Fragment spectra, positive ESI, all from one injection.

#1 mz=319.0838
picco 111.0083: 3 = C5H3O3+ (*c1cc(=O)cc(O)o1)
picco 127.0395: 12 = C6H7O3+ (*Cc1cc(=O)cc(O)o1)
picco 151.0392: 36 = C8H7O3+
picco 191.0711: 5 = C11H11O3+
picco 193.0495: 8 = C10H9O4+ (*C1(O)CC(=O)c2c(C)cc(O)cc2O1)
picco 259.0328: 3
picco 259.0602: 100 = C14H11O5+ (loss of C2H4O2)
picco 267.8839: 6
picco 272.8766: 3
picco 285.8944: 4
picco 301.0695: 18 = C16H13O6+ (loss of H2O)
Call: Octoketide 4b, C16H14O7, [M+H]+, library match (level 2). SMILES Cc1cc(O)cc2c1C(=O)CC(O)(Cc1cc(=O)cc(O)o1)O2. Class: Organoheterocyclic compounds > Benzopyrans. It comes off at 23.2 min.

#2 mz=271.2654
picco 55.0553: 12 = C4H7+
picco 57.0710: 52 = C4H9+
picco 69.0708: 19 = C5H9+
picco 71.0865: 34 = C5H11+
picco 81.0706: 9 = C6H9+
picco 83.0863: 23 = C6H11+
picco 85.1020: 15 = C6H13+
picco 89.0604: 8
picco 97.1019: 13 = C7H13+
picco 103.0760: 35 = C5H11O2+
picco 117.0914: 22 = C6H13O2+
picco 121.1016: 8 = C9H13+
picco 131.1070: 8 = C7H15O2+
picco 271.2633: 100 = C17H35O2+ (precursor)
Call: C17H35O2+ fits the precursor and fragments; [M+H]+ of C17H34O2. Structure not assigned. It comes off at 23.2 min.

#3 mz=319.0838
picco 85.0513: 4
picco 110.9369: 4
picco 127.0399: 4 = C6H7O3+
picco 151.0392: 43 = C8H7O3+
picco 191.0712: 5 = C11H11O3+
picco 195.0289: 4 = C9H7O5+
picco 259.0602: 100 = C14H11O5+ (loss of C2H4O2)
picco 267.8846: 15
picco 285.8938: 9
picco 301.0711: 16 = C16H13O6+ (loss of H2O)
Call: Tentative: Octoketide 4b (C16H14O7, [M+H]+), Cc1cc(O)cc2c1C(=O)CC(O)(Cc1cc(=O)cc(O)o1)O2, or a close isomer. It comes off at 23.3 min.

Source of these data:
Species: Streptomyces coelicolor
Instrument: Diones UltiMate 3000
Preparation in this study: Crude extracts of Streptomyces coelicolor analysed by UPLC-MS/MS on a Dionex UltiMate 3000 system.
Data set: Streptomyces data August 2019
